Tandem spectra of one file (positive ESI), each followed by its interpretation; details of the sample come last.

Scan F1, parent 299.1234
70.0655:730[C4H8N+] 84.0809:999[C5H10N+] 87.0441:472[C4H7O2+] 116.0707:424[C5H10NO2+] 121.0649:317[C8H9O+] 136.0617:867 137.0459:318 137.0590:443[C8H9O2+] 147.0444:310[C9H7O2+] 150.0911:274[C9H12NO+] 178.0862:424[C10H12NO2+] 179.0697:366[C10H11O3+] 193.0317:258 194.0809:518[C10H12NO3+] 221.0920:453[C11H13N2O3+ loss of C2H6O3] 222.0763:926[C11H12NO4+ loss of C2H7NO2] 239.1024:393[C11H15N2O4+ loss of C2H4O2] 246.0754:452[C13H12NO4+ loss of 2 H2O + NH3] 254.1496:317 255.1698:306 264.0863:971[C13H14NO5+ loss of H2O + NH3] 299.1237:919[C13H19N2O6+ precursor]
Interpretation: Ion formula C13H19N2O6+; adduct and structure open. RT = 25 s

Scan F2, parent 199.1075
70.0654:649[C4H8N+] 74.0967:362[C4H12N+] 84.0809:489[C5H10N+] 86.0601:301[C4H8NO+] 87.0442:330[C4H7O2+] 110.0601:327[C6H8NO+ loss of C3H7NO2] 114.0662:363 125.0710:766[C6H9N2O+ loss of C3H6O2] 126.0549:543[C6H8NO2+ loss of C3H7NO] 128.0177:316 136.0757:308[C8H10NO+ loss of CH5NO2] 152.0710:751[C8H10NO2+ loss of CH5NO] 152.0823:305 153.1022:550[C8H13N2O+ loss of CH2O2] 154.0500:290[C7H8NO3+ loss of C2H7N] 154.0866:382[C8H12NO2+ loss of CH3NO] 156.0658:286[C7H10NO3+ loss of C2H5N] 163.0864:385[C9H11N2O+ loss of 2 H2O] 174.9920:401 181.0970:627[C9H13N2O2+ loss of H2O] 182.0790:338 199.1083:999[C9H15N2O3+ precursor]
Interpretation: Ion formula C9H15N2O3+; adduct and structure open. RT = 26 s

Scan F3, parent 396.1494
59.0496:709[C3H7O+] 70.0654:112[C4H8N+] 83.0493:61[C5H7O+] 84.0445:67[C4H6NO+] 84.0809:181[C5H10N+] 86.0966:106[C5H12N+] 88.0394:69[C3H6NO2+] 89.0597:999[C4H9O2+] 110.0600:163[C6H8NO+] 110.0714:78 111.0440:268[C6H7O2+] 128.0705:352[C6H10NO2+] 134.0447:153[C4H8NO4+] 146.0811:245[C6H12NO3+] 166.0721:76 198.0761:139[C9H12NO4+] 200.0913:111[C9H14NO4+] 216.0865:68[C9H14NO5+] 244.0813:479[C10H14NO6+] 262.0922:216[C10H16NO7+] 318.1187:78[C13H20NO8+ loss of C2H6O3] 360.1289:325[C15H22NO9+ loss of 2 H2O]
Interpretation: Ion C15H26NO11+, likely [M+H]+ of C15H25NO11; structure open. RT = 27 s

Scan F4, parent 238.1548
58.0656:999[C3H8N+] 70.0654:79[C4H8N+] 72.0811:316[C4H10N+] 84.0809:170[C5H10N+] 87.0442:97[C4H7O2+] 101.1074:246[C5H13N2+] 102.0914:760[C5H12NO+] 132.0807:78[C9H10N+] 136.0757:261[C8H10NO+] 146.0601:107[C9H8NO+ loss of C3H12N2O] 150.0549:290[C8H8NO2+ loss of C4H12N2] 152.0704:69[C8H10NO2+ loss of C4H10N2] 165.0545:113 176.0706:183 179.0566:81 182.0813:126 193.0968:139[C10H13N2O2+ loss of C2H7N] 194.0811:106 221.0927:72 222.0746:75 224.0905:205 238.1531:108[C12H20N3O2+ precursor]
Interpretation: Ion formula C12H20N3O2+; adduct and structure open. RT = 28 s

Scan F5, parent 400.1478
59.0497:144[C3H7O+] 70.0654:208[C4H8N+] 72.0810:56[C4H10N+] 84.0809:155[C5H10N+] 89.0597:107[C4H9O2+] 110.0601:43[C6H8NO+] 111.0441:43[C6H7O2+] 114.0659:42[C4H8N3O+] 116.0706:87[C5H10NO2+] 128.0706:69[C6H10NO2+] 129.1021:43[C6H13N2O+] 130.0862:60[C6H12NO2+] 136.0618:999[C5H6N5+] 137.0459:212[C5H5N4O+] 137.0661:40 268.1036:72[C10H14N5O4+]
Interpretation: Ion C15H22N5O8+, likely [M+H]+ of C15H21N5O8; structure open. RT = 28 s.
Chance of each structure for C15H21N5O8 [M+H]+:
  Nc1ncnc2c1ncn2C1OC(COC2OC(CO)C(O)C2O)C(O)C1O (0.15)
  Nc1ncnc2c1ncn2C1OC(CO)C(O)C1OC1OC(CO)C(O)C1O (0.11)
  Nc1ncnc2c1ncn2C1OC(CO)C(OC2OC(CO)C(O)C2O)C1O (0.04)
  Nc1ncnc2c1ncn2C1OC(COC2OCC(O)C(O)C2O)C(O)C1O (0.04)
  OCC1OC(Nc2ncnc3c2ncn3C2OC(CO)C(O)C2O)C(O)C1O (0.03)
  something else (0.63)

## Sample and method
Organism or sample type: Mus musculus
Mass spectrometer: Q Exactive
Study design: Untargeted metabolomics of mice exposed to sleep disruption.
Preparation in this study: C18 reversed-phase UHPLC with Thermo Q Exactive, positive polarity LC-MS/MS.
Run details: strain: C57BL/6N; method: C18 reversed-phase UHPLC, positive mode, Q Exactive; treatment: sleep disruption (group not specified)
Data set: ONR MouseStudy
Keywords: Sleep disruption
